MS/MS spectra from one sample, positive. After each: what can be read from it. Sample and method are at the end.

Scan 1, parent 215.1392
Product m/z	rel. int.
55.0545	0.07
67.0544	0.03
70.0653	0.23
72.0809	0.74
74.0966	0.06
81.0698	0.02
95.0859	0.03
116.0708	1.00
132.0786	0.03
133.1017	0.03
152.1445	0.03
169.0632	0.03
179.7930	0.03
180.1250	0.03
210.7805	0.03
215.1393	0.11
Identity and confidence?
Neutral formula C10H18N2O3 ([M+H]+); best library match Valylproline, SMILES CC(C)C(N)C(=O)N1CCCC1C(=O)O. Belongs to Organic acids and derivatives > Carboxylic acids and derivatives. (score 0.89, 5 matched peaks). Observed at 107 s.
Peaks: m/z 215.1393 C10H19N2O3+ precursor; m/z 116.0708 C5H10NO2+ (loss of C5H9NO); m/z 72.0809 C4H10N+ valine immonium; m/z 70.0653 C4H8N+ pyrrolinium (proline/pyrrolidine immonium); m/z 55.0545 C4H7+

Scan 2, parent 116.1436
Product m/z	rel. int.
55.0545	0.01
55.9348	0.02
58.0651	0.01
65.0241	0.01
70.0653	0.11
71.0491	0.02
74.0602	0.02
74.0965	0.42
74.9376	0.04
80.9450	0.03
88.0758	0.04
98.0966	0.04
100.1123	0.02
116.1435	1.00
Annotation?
C7H18N+; most likely C7H17N as [M+H]+. No structure assigned. Class: Organonitrogen compounds. Confidence 0.94. Observed at 113 s.
Peaks: m/z 116.1435 C7H18N+ precursor; m/z 74.0965 C4H12N+ (loss of C3H6)
Chance of each structure for C7H17N [M+H]+: N,N-diethylpropan-2-amine, CCN(CC)C(C)C: 0.09; N-methyl-N-propan-2-ylpropan-2-amine, CC(C)N(C)C(C)C: 0.08; CCCN(CC)CC: 0.06; methanidyl(dipropyl)azanium, [CH2-][NH+](CCC)CCC: 0.04; something else: 0.73

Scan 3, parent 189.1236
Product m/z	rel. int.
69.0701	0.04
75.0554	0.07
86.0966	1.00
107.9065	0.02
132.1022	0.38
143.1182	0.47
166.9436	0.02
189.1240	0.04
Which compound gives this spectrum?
C8H17N2O3+; most likely C8H16N2O3 as [M+H]+. No structure assigned. Class: Carboxylic acids and derivatives. Confidence 0.98. Observed at 125 s.
Peaks: m/z 189.1240 C8H17N2O3+ precursor; m/z 143.1182 C7H15N2O+ (loss of CH2O2); m/z 132.1022 C6H14NO2+ (loss of C2H3NO); m/z 86.0966 C5H12N+; m/z 75.0554 C2H7N2O+
Chance of each structure for C8H16N2O3 [M+H]+: Gly-Ile, CCC(C)C(NC(=O)CN)C(=O)O: 0.16; Gly-Leu, CC(C)CC(NC(=O)CN)C(=O)O: 0.12; something else: 0.72

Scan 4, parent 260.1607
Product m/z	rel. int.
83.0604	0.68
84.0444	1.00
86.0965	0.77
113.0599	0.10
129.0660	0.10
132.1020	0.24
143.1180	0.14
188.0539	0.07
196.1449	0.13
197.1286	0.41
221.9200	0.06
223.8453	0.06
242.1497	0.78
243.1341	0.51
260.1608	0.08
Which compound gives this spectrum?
C11H22N3O4+; most likely C11H21N3O4 as [M+H]+. No structure assigned. Class: Carboxylic acids and derivatives. Confidence 0.97. Observed at 127 s.
Peaks: m/z 260.1608 C11H22N3O4+ precursor; m/z 243.1341 C11H19N2O4+ (loss of NH3); m/z 242.1497 C11H20N3O3+ (loss of H2O); m/z 197.1286 C10H17N2O2+ (loss of CH5NO2); m/z 196.1449 C10H18N3O+ (loss of CH2O2 + H2O); m/z 143.1180 C7H15N2O+; m/z 132.1020 C6H14NO2+; m/z 129.0660 C5H9N2O2+; m/z 113.0599 C6H9O2+; m/z 86.0965 C5H12N+; m/z 84.0444 C4H6NO+; m/z 83.0604 C4H7N2+
Chance of each structure for C11H21N3O4 [M+H]+: Gln-Ile, CCC(C)C(NC(=O)C(N)CCC(N)=O)C(=O)O: 0.10; Gln-Leu, CC(C)CC(NC(=O)C(N)CCC(N)=O)C(=O)O: 0.06; something else: 0.84

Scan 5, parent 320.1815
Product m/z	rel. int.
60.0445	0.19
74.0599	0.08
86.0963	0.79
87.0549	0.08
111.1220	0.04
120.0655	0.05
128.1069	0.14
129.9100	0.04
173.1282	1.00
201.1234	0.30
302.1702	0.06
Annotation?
C13H26N3O6+; most likely C13H25N3O6 as [M+H]+. No structure assigned. Class: Polypeptides. Confidence 1.00. Observed at 129 s.
Peaks: m/z 302.1702 C13H24N3O5+ (loss of H2O); m/z 201.1234 C9H17N2O3+; m/z 173.1282 C8H17N2O2+; m/z 128.1069 C7H14NO+; m/z 120.0655 C4H10NO3+; m/z 87.0549 C3H7N2O+; m/z 86.0963 C5H12N+; m/z 74.0599 C3H8NO+; m/z 60.0445 C2H6NO+
Chance of each structure for C13H25N3O6 [M+H]+: Ser-Ile-Thr, CCC(C)C(NC(=O)C(N)CO)C(=O)NC(C(=O)O)C(C)O: 0.43; Ser-Leu-Thr, CC(C)CC(NC(=O)C(N)CO)C(=O)NC(C(=O)O)C(C)O: 0.07; something else: 0.50

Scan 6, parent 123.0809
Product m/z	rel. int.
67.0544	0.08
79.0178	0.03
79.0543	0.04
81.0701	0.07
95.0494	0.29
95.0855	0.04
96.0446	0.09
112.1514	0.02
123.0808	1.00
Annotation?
C8H11O+; most likely C8H10O as [M+H]+. No structure assigned. Confidence 0.95. Observed at 130 s.
Peaks: m/z 123.0808 C8H11O+ precursor; m/z 95.0855 C7H11+ (loss of CO); m/z 95.0494 C6H7O+ (loss of C2H4); m/z 81.0701 C6H9+ (loss of C2H2O); m/z 79.0543 C6H7+ (loss of C2H4O); m/z 79.0178 C5H3O+ (loss of C3H8); m/z 67.0544 C5H7+ (loss of C3H4O)
Chance of each structure for C8H10O [M+H]+: 4-Ethylphenol, CCc1ccc(O)cc1: 0.33; 2-Ethylphenol, CCc1ccccc1O: 0.05; 3-Ethylphenol, CCc1cccc(O)c1: 0.05; something else: 0.57

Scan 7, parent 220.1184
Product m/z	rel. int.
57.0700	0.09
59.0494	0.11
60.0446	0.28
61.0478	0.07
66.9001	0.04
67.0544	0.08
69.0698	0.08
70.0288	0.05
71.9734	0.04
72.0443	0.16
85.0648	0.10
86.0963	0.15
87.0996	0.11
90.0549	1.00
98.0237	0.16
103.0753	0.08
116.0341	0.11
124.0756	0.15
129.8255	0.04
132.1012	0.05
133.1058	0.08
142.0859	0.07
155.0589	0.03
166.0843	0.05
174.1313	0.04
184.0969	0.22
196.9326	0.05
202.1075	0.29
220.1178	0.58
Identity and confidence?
C9H17NO5, [M+H]+: pantothenic acid or an isomer (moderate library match). C(CNC(=O)C(O)C(C)(C)CO)C(=O)O. Belongs to Organic oxygen compounds > Organooxygen compounds. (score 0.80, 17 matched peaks). Observed at 135 s.
Peaks: m/z 220.1178 C9H18NO5+ precursor; m/z 202.1075 C9H16NO4+ (loss of H2O); m/z 184.0969 C9H14NO3+ (loss of 2 H2O); m/z 142.0859 C7H12NO2+ (loss of C2H6O3); m/z 124.0756 C7H10NO+ (loss of C2H8O4); m/z 116.0341 C4H6NO3+; m/z 103.0753 C5H11O2+; m/z 98.0237 C4H4NO2+; m/z 90.0549 C3H8NO2+; m/z 86.0963 C5H12N+; m/z 85.0648 C5H9O+; m/z 72.0443 C3H6NO+; m/z 70.0288 C3H4NO+; m/z 69.0698 C5H9+; m/z 67.0544 C5H7+; m/z 59.0494 C3H7O+; m/z 57.0700 C4H9+

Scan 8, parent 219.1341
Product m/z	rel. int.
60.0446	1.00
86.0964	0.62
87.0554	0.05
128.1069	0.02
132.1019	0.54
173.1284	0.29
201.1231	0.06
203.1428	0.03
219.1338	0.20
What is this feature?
Serylleucine, C9H18N2O4, [M+H]+, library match (level 2). SMILES CC(C)CC(NC(=O)C(N)CO)C(=O)O Stereochemistry is not determined. (Organic acids and derivatives > Carboxylic acids and derivatives). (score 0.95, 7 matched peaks). Observed at 140 s.
Peaks: m/z 219.1338 C9H19N2O4+ precursor; m/z 201.1231 C9H17N2O3+ (loss of H2O); m/z 173.1284 C8H17N2O2+ (loss of CH2O2); m/z 132.1019 C6H14NO2+ (loss of C3H5NO2); m/z 128.1069 C7H14NO+ (loss of C2H5NO3); m/z 87.0554 C3H7N2O+; m/z 86.0964 C5H12N+; m/z 60.0446 C2H6NO+

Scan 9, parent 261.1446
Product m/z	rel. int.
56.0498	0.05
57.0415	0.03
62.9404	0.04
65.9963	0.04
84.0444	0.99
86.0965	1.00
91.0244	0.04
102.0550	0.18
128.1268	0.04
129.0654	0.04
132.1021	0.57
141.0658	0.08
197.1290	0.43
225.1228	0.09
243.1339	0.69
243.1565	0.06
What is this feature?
C11H21N2O5+; most likely C11H20N2O5 as [M+H]+. No structure assigned. Class: Carboxylic acids and derivatives. Confidence 0.98. Observed at 159 s.
Peaks: m/z 243.1339 C11H19N2O4+ (loss of H2O); m/z 225.1228 C11H17N2O3+ (loss of 2 H2O); m/z 197.1290 C10H17N2O2+ (loss of CH2O2 + H2O); m/z 141.0658 C6H9N2O2+; m/z 132.1021 C6H14NO2+; m/z 129.0654 C5H9N2O2+; m/z 102.0550 C4H8NO2+; m/z 86.0965 C5H12N+; m/z 84.0444 C4H6NO+; m/z 56.0498 C3H6N+
Chance of each structure for C11H20N2O5 [M+H]+: glutamylisoleucine, CCC(C)C(NC(=O)C(N)CCC(=O)O)C(=O)O: 0.43; Glu-Leu, CC(C)CC(NC(=O)C(N)CCC(=O)O)C(=O)O: 0.03; gamma-Glu-Ile, CCC(C)C(NC(=O)CCC(N)C(=O)O)C(=O)O: 0.03; something else: 0.51

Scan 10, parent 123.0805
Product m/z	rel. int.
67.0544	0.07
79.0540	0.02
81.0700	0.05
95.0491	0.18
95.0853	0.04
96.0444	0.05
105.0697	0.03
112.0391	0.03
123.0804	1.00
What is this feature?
The ion is C8H11O+. Confidence 1.00. Observed at 160 s.
Peaks: m/z 123.0804 C8H11O+ precursor; m/z 105.0697 C8H9+ (loss of H2O); m/z 95.0853 C7H11+ (loss of CO); m/z 95.0491 C6H7O+ (loss of C2H4); m/z 81.0700 C6H9+ (loss of C2H2O); m/z 79.0540 C6H7+ (loss of C2H4O); m/z 67.0544 C5H7+ (loss of C3H4O)

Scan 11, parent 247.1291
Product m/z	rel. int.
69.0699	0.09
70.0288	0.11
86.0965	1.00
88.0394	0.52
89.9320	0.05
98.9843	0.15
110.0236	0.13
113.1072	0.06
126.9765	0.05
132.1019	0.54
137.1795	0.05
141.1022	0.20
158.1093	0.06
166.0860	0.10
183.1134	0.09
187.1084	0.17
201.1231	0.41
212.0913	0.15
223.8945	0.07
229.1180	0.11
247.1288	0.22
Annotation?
[M+H]+ of C10H18N2O5. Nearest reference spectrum aspartylleucine, CC(C)CC(NC(=O)C(N)CC(=O)O)C(=O)O; the fit is partial, so an isomer is as likely. Class: Organic acids and derivatives > Carboxylic acids and derivatives. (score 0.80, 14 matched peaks). Observed at 166 s.
Peaks: m/z 247.1288 C10H19N2O5+ precursor; m/z 229.1180 C10H17N2O4+ (loss of H2O); m/z 212.0913 C10H14NO4+ (loss of H2O + NH3); m/z 201.1231 C9H17N2O3+ (loss of CH2O2); m/z 187.1084 C8H15N2O3+ (loss of C2H4O2); m/z 183.1134 C9H15N2O2+ (loss of CH2O2 + H2O); m/z 166.0860 C9H12NO2+ (loss of CH7NO3); m/z 141.1022 C7H13N2O+; m/z 132.1019 C6H14NO2+; m/z 113.1072 C6H13N2+; m/z 110.0236 C5H4NO2+; m/z 88.0394 C3H6NO2+; m/z 86.0965 C5H12N+; m/z 70.0288 C3H4NO+; m/z 69.0699 C5H9+

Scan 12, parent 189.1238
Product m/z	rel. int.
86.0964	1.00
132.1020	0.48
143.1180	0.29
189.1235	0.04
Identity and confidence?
C8H17N2O3+; most likely C8H16N2O3 as [M+H]+. No structure assigned. Class: Carboxylic acids and derivatives. Confidence 0.98. Observed at 169 s.
Peaks: m/z 189.1235 C8H17N2O3+ precursor; m/z 143.1180 C7H15N2O+ (loss of CH2O2); m/z 132.1020 C6H14NO2+ (loss of C2H3NO); m/z 86.0964 C5H12N+
Chance of each structure for C8H16N2O3 [M+H]+: Gly-Ile, CCC(C)C(NC(=O)CN)C(=O)O: 0.16; Gly-Leu, CC(C)CC(NC(=O)CN)C(=O)O: 0.12; something else: 0.72

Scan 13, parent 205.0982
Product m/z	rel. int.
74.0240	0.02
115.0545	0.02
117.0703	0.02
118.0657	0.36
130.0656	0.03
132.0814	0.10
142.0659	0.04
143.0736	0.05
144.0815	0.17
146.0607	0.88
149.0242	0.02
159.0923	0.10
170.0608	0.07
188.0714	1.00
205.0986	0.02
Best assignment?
C11H12N2O2, seen as [M+H]+. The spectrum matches Tryptophan, NC(Cc1c[nH]c2ccccc12)C(=O)O (MSI level 2). (Organoheterocyclic compounds > Indoles and derivatives). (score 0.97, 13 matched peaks). Observed at 178 s.
Peaks: m/z 205.0986 C11H13N2O2+ precursor; m/z 188.0714 C11H10NO2+ (loss of NH3); m/z 170.0608 C11H8NO+ (loss of H2O + NH3); m/z 159.0923 C10H11N2+ tryptophan immonium; m/z 146.0607 C9H8NO+ (loss of C2H5NO); m/z 144.0815 C10H10N+ (loss of CH3NO2); m/z 142.0659 C10H8N+ (loss of CH5NO2); m/z 132.0814 C9H10N+ (loss of C2H3NO2); m/z 130.0656 C9H8N+ indolylmethyl (quinolinium); m/z 118.0657 C8H8N+ (loss of C3H5NO2); m/z 115.0545 C9H7+ (loss of C2H6N2O2); m/z 74.0240 C2H4NO2+

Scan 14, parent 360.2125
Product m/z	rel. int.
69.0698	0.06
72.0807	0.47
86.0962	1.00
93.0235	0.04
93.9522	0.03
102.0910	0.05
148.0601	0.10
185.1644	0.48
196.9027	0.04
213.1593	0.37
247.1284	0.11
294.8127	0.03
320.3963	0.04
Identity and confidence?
C16H30N3O6+; most likely C16H29N3O6 as [M+H]+. No structure assigned. Class: Polypeptides. Confidence 0.98. Observed at 179 s.
Peaks: m/z 247.1284 C10H19N2O5+; m/z 213.1593 C11H21N2O2+; m/z 185.1644 C10H21N2O+; m/z 148.0601 C5H10NO4+; m/z 102.0910 C5H12NO+; m/z 86.0962 C5H12N+; m/z 72.0807 C4H10N+; m/z 69.0698 C5H9+
Chance of each structure for C16H29N3O6 [M+H]+: Ile-Val-Glu, CCC(C)C(N)C(=O)NC(C(=O)NC(CCC(=O)O)C(=O)O)C(C)C: 0.48; Leu-Val-Glu, CC(C)CC(N)C(=O)NC(C(=O)NC(CCC(=O)O)C(=O)O)C(C)C: 0.06; Val-Ile-Glu, CCC(C)C(NC(=O)C(N)C(C)C)C(=O)NC(CCC(=O)O)C(=O)O: 0.04; something else: 0.42

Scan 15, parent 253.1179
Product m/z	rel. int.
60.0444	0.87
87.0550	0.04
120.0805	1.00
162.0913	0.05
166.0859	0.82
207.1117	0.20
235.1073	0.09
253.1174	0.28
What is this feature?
Level 3: C12H16N2O4 | [M+H]+ | Ser-phe or isomer | NC(CO)C(=O)NC(Cc1ccccc1)C(=O)O. (Carboxylic acids and derivatives). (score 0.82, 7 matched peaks). Observed at 182 s.
Peaks: m/z 253.1174 C12H17N2O4+ precursor; m/z 235.1073 C12H15N2O3+ (loss of H2O); m/z 166.0859 C9H12NO2+ (loss of C3H5NO2); m/z 162.0913 C10H12NO+ (loss of C2H5NO3); m/z 120.0805 C8H10N+; m/z 87.0550 C3H7N2O+; m/z 60.0444 C2H6NO+

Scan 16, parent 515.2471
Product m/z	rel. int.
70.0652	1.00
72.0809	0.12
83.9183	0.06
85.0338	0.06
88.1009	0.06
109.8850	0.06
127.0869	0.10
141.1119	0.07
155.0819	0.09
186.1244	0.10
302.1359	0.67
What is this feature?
C21H35N6O9+; most likely C21H34N6O9 as [M+H]+. No structure assigned. Class: Carboxylic acids and derivatives. Confidence 0.98. Observed at 185 s.
Peaks: m/z 302.1359 C12H20N3O6+; m/z 186.1244 C8H16N3O2+; m/z 155.0819 C7H11N2O2+; m/z 127.0869 C6H11N2O+; m/z 72.0809 C4H10N+; m/z 70.0652 C4H8N+
Chance of each structure for C21H34N6O9 [M+H]+: CC(C)C(NC(=O)C(N)CC(N)=O)C(=O)N1CCCC1C(=O)NCC(=O)NC(CCC(=O)O)C(=O)O (in silico): 0.21; something else: 0.79

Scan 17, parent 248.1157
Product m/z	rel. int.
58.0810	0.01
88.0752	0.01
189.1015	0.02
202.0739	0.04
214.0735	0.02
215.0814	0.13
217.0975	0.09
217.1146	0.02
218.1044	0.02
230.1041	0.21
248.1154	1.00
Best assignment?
C11H14N5O2+; most likely C11H13N5O2 as [M+H]+. No structure assigned. Confidence 0.76. Observed at 187 s.
Peaks: m/z 248.1154 C11H14N5O2+ precursor; m/z 230.1041 C11H12N5O+ (loss of H2O); m/z 218.1044 C10H12N5O+ (loss of CH2O); m/z 217.0975 C10H11N5O+•; m/z 215.0814 C10H9N5O+•; m/z 214.0735 C10H8N5O+ (loss of CH6O); m/z 202.0739 C9H8N5O+ (loss of C2H6O); m/z 88.0752 C4H10NO+
Chance of each structure for C11H13N5O2 [M+H]+: CC(CO)c1cn2c3nc[nH]c3c(=O)n(C)c2n1 (in silico): 0.17; something else: 0.83

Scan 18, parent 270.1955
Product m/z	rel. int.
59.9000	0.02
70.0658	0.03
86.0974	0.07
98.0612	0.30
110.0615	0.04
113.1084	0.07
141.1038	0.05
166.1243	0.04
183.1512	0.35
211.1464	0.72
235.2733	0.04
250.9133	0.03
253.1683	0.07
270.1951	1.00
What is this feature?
C12H24N5O2+; most likely C12H23N5O2 as [M+H]+. No structure assigned. Class: Carboxylic acids and derivatives. Confidence 0.98. Observed at 189 s.
Peaks: m/z 270.1951 C12H24N5O2+ precursor; m/z 253.1683 C12H21N4O2+ (loss of NH3); m/z 211.1464 C11H19N2O2+ (loss of CH5N3); m/z 166.1243 C10H16NO+; m/z 141.1038 C7H13N2O+; m/z 113.1084 C6H13N2+; m/z 110.0615 C6H8NO+; m/z 98.0612 C5H8NO+; m/z 86.0974 C5H12N+; m/z 70.0658 C4H8N+
Chance of each structure for C12H23N5O2 [M+H]+: cyclo(L-Leu-Arg), CC(C)CC1NC(=O)C(CCCNC(=N)N)NC1=O: 0.44; CCC(C)C1NC(=O)C(CCCNC(=N)N)NC1=O (in silico): 0.07; something else: 0.49

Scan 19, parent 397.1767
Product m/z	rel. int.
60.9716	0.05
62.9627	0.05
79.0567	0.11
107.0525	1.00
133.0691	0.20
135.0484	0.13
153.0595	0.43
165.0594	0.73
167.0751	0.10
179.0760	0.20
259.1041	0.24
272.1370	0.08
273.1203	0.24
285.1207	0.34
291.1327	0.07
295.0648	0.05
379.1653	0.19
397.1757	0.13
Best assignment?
Formula only (level 4): C23H25FN2OS, [M+H]+. Observed at 359 s.
Peaks: m/z 397.1757 C23H26FN2OS+ precursor; m/z 379.1653 C23H24FN2S+ (loss of H2O); m/z 291.1327 C16H20FN2S+; m/z 285.1207 C17H19NOS+•; m/z 273.1203 C16H19NOS+•; m/z 259.1041 C15H17NOS+•; m/z 167.0751 C9H10FNO+•; m/z 165.0594 C9H8FNO+•; m/z 153.0595 C8H8FNO+•; m/z 135.0484 C8H6FN+•; m/z 133.0691 C6H13OS+; m/z 107.0525 C4H11OS+; m/z 79.0567 C3H8FO+

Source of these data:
Organism: Mus musculus
Acquired on: Q Exactive
Study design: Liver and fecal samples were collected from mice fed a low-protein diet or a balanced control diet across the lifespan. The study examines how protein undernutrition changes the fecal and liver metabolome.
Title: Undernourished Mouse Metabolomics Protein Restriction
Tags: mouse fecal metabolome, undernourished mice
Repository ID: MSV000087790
